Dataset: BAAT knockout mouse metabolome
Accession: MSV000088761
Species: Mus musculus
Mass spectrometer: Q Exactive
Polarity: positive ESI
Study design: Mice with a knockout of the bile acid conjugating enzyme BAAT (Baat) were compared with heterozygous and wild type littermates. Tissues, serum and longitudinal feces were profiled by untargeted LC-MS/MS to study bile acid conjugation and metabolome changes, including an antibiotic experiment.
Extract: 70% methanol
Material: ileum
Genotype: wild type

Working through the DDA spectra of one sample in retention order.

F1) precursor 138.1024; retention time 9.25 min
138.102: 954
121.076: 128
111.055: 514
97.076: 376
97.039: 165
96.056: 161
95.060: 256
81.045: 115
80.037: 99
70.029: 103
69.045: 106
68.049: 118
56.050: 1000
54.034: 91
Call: The ion is C7H12N3+. Estimated probability 1.00.
Peak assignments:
- 54.034 C3H4N+ (C4H8N2 lost)
- 56.050 C3H6N+ (C4H6N2 lost)
- 68.049 C4H6N+ (C3H6N2 lost)
- 69.045 C3H5N2+ (C4H7N lost)
- 81.045 C4H5N2+ (C3H7N lost)
- 95.060 C5H7N2+ (C2H5N lost)
- 96.056 C4H6N3+ (C3H6 lost)
- 97.076 C5H9N2+ (C2H3N lost)
- 121.076 C7H9N2+ (NH3 lost)
- 138.102 C7H12N3+ (precursor)

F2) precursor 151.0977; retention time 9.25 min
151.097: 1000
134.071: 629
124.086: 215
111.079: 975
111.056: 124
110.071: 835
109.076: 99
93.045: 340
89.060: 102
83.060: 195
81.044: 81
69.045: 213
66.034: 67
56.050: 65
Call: The ion is C7H11N4+. Estimated probability 0.99.
Peak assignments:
- 56.050 C3H6N+ (C4H5N3 lost)
- 66.034 C4H4N+ (C3H7N3 lost)
- 69.045 C3H5N2+ (C4H6N2 lost)
- 81.044 C4H5N2+ (C3H6N2 lost)
- 83.060 C4H7N2+ (C3H4N2 lost)
- 93.045 C5H5N2+ (C2H6N2 lost)
- 109.076 C6H9N2+ (CH2N2 lost)
- 110.071 C5H8N3+ (C2H3N lost)
- 124.086 C6H10N3+ (HCN lost)
- 134.071 C7H8N3+ (NH3 lost)
- 151.097 C7H11N4+ (precursor)

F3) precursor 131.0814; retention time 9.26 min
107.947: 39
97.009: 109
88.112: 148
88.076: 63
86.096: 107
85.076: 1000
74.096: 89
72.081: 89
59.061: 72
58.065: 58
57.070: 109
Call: Likely formula C5H10N2O2 ([M+H]+, ion C5H11N2O2+). Class: Carboxylic acids and derivatives. Estimated probability 0.95.
Peak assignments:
- 57.070 C4H9+ (CH2N2O2 lost)
- 58.065 C3H8N+ (C2H3NO2 lost)
- 59.061 C2H7N2+ (C3H4O2 lost)
- 72.081 C4H10N+ (CHNO2 lost)
- 85.076 C4H9N2+ (CH2O2 lost)
- 88.076 C4H10NO+ (HNCO lost)
Ranked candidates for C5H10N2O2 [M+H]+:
- O=C(O)C1CCCNN1 0.09
- 5-methylpyrazolidine-3-carboxylic acid, CC1CC(C(=O)O)NN1 0.04
- piperazine-2-carboxylic acid, O=C(O)C1CNCCN1 0.03
- none of these 0.84
